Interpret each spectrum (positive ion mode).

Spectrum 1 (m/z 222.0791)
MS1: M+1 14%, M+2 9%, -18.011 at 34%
174.0784 (14), 156.0598 (6), 133.0338 (14), 130.0490 (6, C5H8NO3+ (C3H8OS lost)), 128.0711 (14, C6H10NO2+ (C2H6O2S lost)), 110.0596 (35, C6H8NO+), 105.0381 (6), 104.0510 (29), 102.0568 (14), 87.0228 (6), 84.0468 (14), 74.0227 (25, C2H4NO2+), 72.0461 (11), 61.0100 (100, C2H5S+), 57.0355 (6), 56.0486 (68, C3H6N+), 55.0151 (6), 45.0303 (6)
Identity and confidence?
C8H16NO4S+; most likely C8H15NO4S as [M+H]+. No structure assigned. Confidence 0.95. Retention 3.6 min.

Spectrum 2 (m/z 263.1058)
231.0861 (7), 205.0670 (7), 204.1102 (7), 204.0962 (7), 188.0319 (7), 128.0663 (11), 128.0536 (15, C6H10NS+), 116.0142 (15), 112.0409 (7), 102.0553 (24, C4H8NO2+), 102.0355 (18), 87.0280 (7), 86.9861 (7), 85.0092 (11, C4H5S+), 70.0644 (15, C4H8N+), 59.0503 (100, C3H7O+), 56.0465 (7)
Annotation?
Ion formula C10H19N2O4S+; adduct and structure open. Another ion of the same compound would help confirm this. Confidence 0.92. Retention 3.6 min.

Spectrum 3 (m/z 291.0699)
159.0370 (50, C3H8N2NaO4+), 159.0264 (100), 137.0475 (25), 137.0376 (25)
What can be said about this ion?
Ion formula C10H12N4NaO5+; adduct and structure open. Another ion of the same compound would help confirm this. Confidence 0.97. Retention 3.6 min.

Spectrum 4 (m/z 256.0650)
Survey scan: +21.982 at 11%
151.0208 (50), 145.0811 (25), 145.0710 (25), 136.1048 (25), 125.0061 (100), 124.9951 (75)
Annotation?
No annotation. Retention 3.6 min.

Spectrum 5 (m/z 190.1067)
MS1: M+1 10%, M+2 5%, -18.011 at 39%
72.0796 (100, C4H10N+), 55.0558 (11), 45.0332 (6, C2H5O+)
Best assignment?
Ion formula C8H16NO4+; adduct and structure open. Confidence 1.00. Retention 3.7 min.

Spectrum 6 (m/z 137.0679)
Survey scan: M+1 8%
137.0706 (33, C7H9N2O+ (precursor)), 119.0306 (11), 110.0347 (8), 94.0642 (100, C6H8N+ (HNCO lost)), 93.0570 (16), 92.0485 (39, C6H6N+ (CH3NO lost)), 80.0504 (6, C5H6N+ (C2H3NO lost)), 79.0427 (8), 78.0327 (31, C5H4N+ (C2H5NO lost)), 65.0390 (16, C5H5+ (C2H4N2O lost)), 53.0383 (6, C4H5+ (C3H4N2O lost))
Best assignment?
Ion formula C7H9N2O+; adduct and structure open. Confidence 0.92. Retention 3.7 min.

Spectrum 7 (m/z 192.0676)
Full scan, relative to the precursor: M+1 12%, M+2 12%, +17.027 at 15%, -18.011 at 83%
144.0726 (8), 133.0290 (22), 104.0540 (34, C4H10NS+ (C3H4O3 lost)), 102.0569 (10), 98.0581 (73), 87.0255 (9, C4H7S+), 74.0591 (6, C3H8NO+), 74.0216 (12), 68.0490 (22, C4H6N+), 61.0122 (59), 56.0508 (100, C3H6N+), 43.0175 (13, C2H3O+)
Best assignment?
Best ion formula, uncertain: C7H14NO3S+. Another ion of the same compound would help confirm this. Confidence 0.61. Retention 3.7 min.

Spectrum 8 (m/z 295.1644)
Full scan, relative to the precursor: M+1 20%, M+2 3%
197.0753 (5), 137.0526 (5), 136.0738 (100), 120.0815 (10, C8H10N+), 119.0459 (18, C3H7N2O3+), 91.0536 (19, C7H7+), 86.0946 (29)
Annotation?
Formula C15H22N2O4, ion [M+H]+. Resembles H-Tyr-Leu-OH (CC(C)CC(NC(=O)C(N)Cc1ccc(O)cc1)C(=O)O) but not peak for peak; possibly an isomer. The spectrum does not separate it from H-Tyr-Ile-OH (CCC(C)C(NC(=O)C(N)Cc1ccc(O)cc1)C(=O)O). Retention 3.7 min.

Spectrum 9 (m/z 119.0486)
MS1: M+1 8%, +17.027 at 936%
101.0387 (25, C8H5+ (H2O lost)), 91.0548 (100, C7H7+ (CO lost)), 76.0163 (25), 65.0412 (75)
What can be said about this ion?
Ion formula C8H7O+; adduct and structure open. May be an in-source fragment. Confidence 1.00. Retention 3.7 min.

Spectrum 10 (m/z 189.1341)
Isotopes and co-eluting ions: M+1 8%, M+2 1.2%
86.0972 (5, C5H12N+), 70.0644 (100, C4H8N+), 60.0556 (6)
Identity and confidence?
C7H17N4O2+; most likely C7H16N4O2 as [M+H]+. No structure assigned. Confidence 0.99. Retention 3.7 min.
Candidates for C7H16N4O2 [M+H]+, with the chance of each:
Arginine methyl ester, COC(=O)C(N)CCCN=C(N)N (0.11)
not listed (0.89)

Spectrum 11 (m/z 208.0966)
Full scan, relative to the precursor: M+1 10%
144.0658 (8, C6H10NO3+ (C5H4 lost)), 136.0754 (44, C8H10NO+ (C3H4O2 lost)), 119.0443 (30), 118.0589 (8), 107.0452 (6), 98.0594 (24, C5H8NO+), 91.0548 (100, C7H7+), 68.0490 (6, C4H6N+), 56.0529 (5), 45.0322 (5, C2H5O+)
What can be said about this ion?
Ion formula C11H14NO3+; adduct and structure open. Confidence 0.99. Retention 3.7 min.

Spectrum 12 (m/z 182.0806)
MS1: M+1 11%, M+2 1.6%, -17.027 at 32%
136.0772 (30), 123.0407 (28), 119.0490 (38, C8H7O+ (CH5NO2 lost)), 118.0652 (4), 95.0494 (32, C6H7O+ (C3H5NO2 lost)), 91.0549 (100, C7H7+ benzyl/tropylium), 77.0367 (11), 65.0402 (6), 56.0477 (7)
What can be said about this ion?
[M+H]+ of Tyrosine (C9H11NO3); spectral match. NC(Cc1ccc(O)cc1)C(=O)O Isomers are not excluded. Retention 3.7 min.

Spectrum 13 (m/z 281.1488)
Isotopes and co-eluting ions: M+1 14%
152.0676 (7), 136.0739 (100, C8H10NO+), 119.0475 (17, C8H7O+), 91.0536 (14, C7H7+), 72.0820 (10, C4H10N+)
Which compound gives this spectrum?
[M+H]+ of C14H20N2O4: Tyrosyl-Valine, CC(C)C(NC(=O)C(N)Cc1ccc(O)cc1)C(=O)O, or an isomer much like it. Confidence 0.96. Retention 3.8 min.
Candidates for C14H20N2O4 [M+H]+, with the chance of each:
Tyrosyl-Valine, CC(C)C(NC(=O)C(N)Cc1ccc(O)cc1)C(=O)O (0.96)
not listed (0.04)

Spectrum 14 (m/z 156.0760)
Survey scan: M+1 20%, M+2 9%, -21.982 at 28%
129.0544 (5), 111.0497 (5), 110.0701 (100, C5H8N3+ histidine immonium), 95.0577 (27), 93.0462 (66), 85.0781 (5), 83.0617 (91), 82.0620 (5), 82.0518 (22), 81.0429 (16), 72.0832 (11), 68.0444 (5), 66.0344 (11, C4H4N+ (C2H6N2O2 lost)), 56.0466 (16), 54.0305 (5), 42.0361 (11)
Best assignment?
Neutral formula C6H9N3O2 ([M+H]+); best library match histidine, SMILES NC(Cc1cnc[nH]1)C(=O)O. A positional isomer or stereoisomer could give the same spectrum. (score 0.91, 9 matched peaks). Retention 3.8 min.

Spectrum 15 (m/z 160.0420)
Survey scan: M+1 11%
143.0625 (5), 133.0502 (5), 132.0794 (5), 117.0490 (5), 115.0568 (16), 114.0581 (11), 114.0416 (11), 114.0296 (11), 99.0094 (5), 88.0181 (5), 83.0489 (5, C5H7O+ (CH3NOS lost)), 77.0417 (5, C3H9S+ (C3HNO2 lost)), 73.0108 (5, C3H5S+ (C3H5NO2 lost)), 72.0796 (100, C4H10N+ (C2O2S lost)), 68.0456 (11), 58.9975 (16), 55.0548 (21, C4H7+), 43.0212 (11)
What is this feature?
Ion formula C6H10NO2S+; adduct and structure open. Another ion of the same compound would help confirm this. Confidence 0.94. Retention 3.8 min.

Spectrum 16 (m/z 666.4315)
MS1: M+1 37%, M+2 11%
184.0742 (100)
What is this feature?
Ion formula C33H65NO10P+; adduct and structure open. Confidence 0.95. Retention 3.8 min.

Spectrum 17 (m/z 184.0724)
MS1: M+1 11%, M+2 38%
184.0704 (5), 166.0563 (9), 125.0000 (46, C2H6O4P+ (C3H9N lost)), 121.0351 (5), 104.1100 (5), 98.9843 (30, H4O4P+ (C5H11N lost)), 96.0494 (5), 86.0973 (100, C5H12N+ (H3PO4 lost)), 84.0817 (5, C5H10N+ (H5O4P lost)), 84.0392 (5), 82.9990 (14), 80.9696 (5), 71.0726 (14), 71.0549 (5), 70.0598 (5), 68.0143 (5, C3H2NO+), 60.0785 (9), 56.0466 (5), 45.0332 (14, C2H5O+)
Which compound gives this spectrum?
Ion formula C5H15NO4P+; adduct and structure open. May be an in-source fragment. Confidence 1.00. Retention 3.8 min.

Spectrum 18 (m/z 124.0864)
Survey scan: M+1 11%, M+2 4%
124.0826 (60), 83.0604 (80, C4H7N2+ (C2H3N lost)), 82.9990 (40), 82.0543 (60), 81.0429 (20), 80.0479 (40, C5H6N+ (CH4N2 lost)), 78.0378 (20), 53.0383 (20, C4H5+ (C2H5N3 lost)), 42.0333 (100, C2H4N+ (C4H6N2 lost))
What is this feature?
Ion formula C6H10N3+; adduct and structure open. Confidence 1.00. Retention 3.8 min.

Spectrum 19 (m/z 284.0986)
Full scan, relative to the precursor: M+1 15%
137.0658 (14), 136.0575 (100), 85.0275 (7, C4H5O2+), 71.0099 (11), 57.0738 (7)
Identity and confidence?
C10H14N5O5+; most likely C10H13N5O5 as [M+H]+. No structure assigned. Confidence 0.94. Retention 3.8 min.

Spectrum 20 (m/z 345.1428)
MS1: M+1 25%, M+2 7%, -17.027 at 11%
328.0863 (5), 225.0870 (5), 210.0699 (5), 182.0740 (5), 165.0636 (5), 165.0438 (5), 162.0463 (5), 147.0395 (5, C4H7N2O4+), 136.0739 (100, C8H10NO+ tyrosine immonium), 119.0490 (21, C8H7O+), 107.0453 (5, C2H7N2O3+), 91.0509 (26, C2H7N2O2+), 70.0610 (5)
What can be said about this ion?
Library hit: Tyr-Tyr; C18H20N2O5; [M+H]+; c1(CC(NC(=O)C(N)Cc2ccc(O)cc2)C(=O)O)ccc(O)cc1. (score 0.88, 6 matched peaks). Retention 3.8 min.

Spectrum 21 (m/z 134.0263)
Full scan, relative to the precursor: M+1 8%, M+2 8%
88.0194 (100), 86.9862 (8), 61.0090 (15), 58.9943 (94, C2H3S+ (C2H5NO2 lost)), 57.9851 (9), 44.0513 (26), 42.0333 (6, C2H4N+ (C2H4O2S lost))
Annotation?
[M+H]+ of Thiazolidine-4-carboxylic acid (C4H7NO2S); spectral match. O=C(O)C1CSCN1. Retention 3.8 min.

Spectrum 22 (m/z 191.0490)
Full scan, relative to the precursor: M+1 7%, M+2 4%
88.0207 (100, C3H6NS+), 76.0201 (6, C2H6NS+), 58.9953 (7, C2H3S+)
What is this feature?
C6H11N2O3S+; most likely C6H10N2O3S as [M+H]+. No structure assigned. Confidence 0.99. Retention 3.9 min.
Candidates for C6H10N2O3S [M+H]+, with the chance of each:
2-[[(4R)-1,3-thiazolidine-4-carbonyl]amino]acetic acid, O=C(O)CNC(=O)C1CSCN1 (in silico) (0.19)
not listed (0.81)

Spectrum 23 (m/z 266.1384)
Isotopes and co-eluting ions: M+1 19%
134.0292 (5), 105.0324 (6, C7H5O+), 85.0274 (100, C4H5O2+)
What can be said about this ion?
Ion formula C14H20NO4+; adduct and structure open. Confidence 1.00. Retention 3.9 min.

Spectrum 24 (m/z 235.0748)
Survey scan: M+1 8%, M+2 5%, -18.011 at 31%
132.0455 (12, C8H6NO+), 116.0205 (5), 114.0371 (100, C5H8NS+), 99.0122 (5), 88.0194 (14), 87.0216 (5), 81.0581 (13), 80.0517 (5), 74.0579 (8), 74.0047 (6, C2H4NS+)
Best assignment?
C8H15N2O4S+; most likely C8H14N2O4S as [M+H]+. No structure assigned. Confidence 0.95. Retention 4.0 min.

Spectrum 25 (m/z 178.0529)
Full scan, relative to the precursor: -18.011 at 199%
135.0677 (14), 132.0471 (9, C5H10NOS+ (CH2O2 lost)), 115.0251 (9), 114.0356 (100, C5H8NS+ (CH2O2 + H2O lost)), 104.9979 (9), 89.0083 (9), 88.0194 (14), 87.0255 (11, C4H7S+ (C2H5NO3 lost)), 86.9875 (14), 86.0034 (6), 81.0530 (9), 74.0591 (14, C3H8NO+), 74.0059 (11, C2H4NS+), 73.0131 (11), 70.0645 (6, C4H8N+), 68.0467 (11), 61.0112 (6, C2H5S+), 58.9964 (61), 57.9883 (9), 57.0335 (9, C3H5O+), 56.0519 (23), 44.0475 (9)
Which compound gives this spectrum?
C6H12NO3S+; most likely C6H11NO3S as [M+H]+. No structure assigned. Confidence 0.95. Retention 4.0 min.
Candidates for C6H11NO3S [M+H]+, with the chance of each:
2-(2-oxopropylamino)-3-sulfanylpropanoic acid, CC(=O)CNC(CS)C(=O)O (0.10)
CC(O)C1NC(C(=O)O)CS1 (in silico) (0.07)
5-methyl-1-oxido-1,4-thiazinan-1-ium-3-carboxylic acid, CC1C[S+]([O-])CC(C(=O)O)N1 (0.05)
not listed (0.78)

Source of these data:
Organism: Homo sapiens
Acquired on: ABI Sciex 6600 TripleTOF
Strain: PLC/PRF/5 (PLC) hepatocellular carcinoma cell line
Material: Cultured cells
Genotype: wild type
Sample: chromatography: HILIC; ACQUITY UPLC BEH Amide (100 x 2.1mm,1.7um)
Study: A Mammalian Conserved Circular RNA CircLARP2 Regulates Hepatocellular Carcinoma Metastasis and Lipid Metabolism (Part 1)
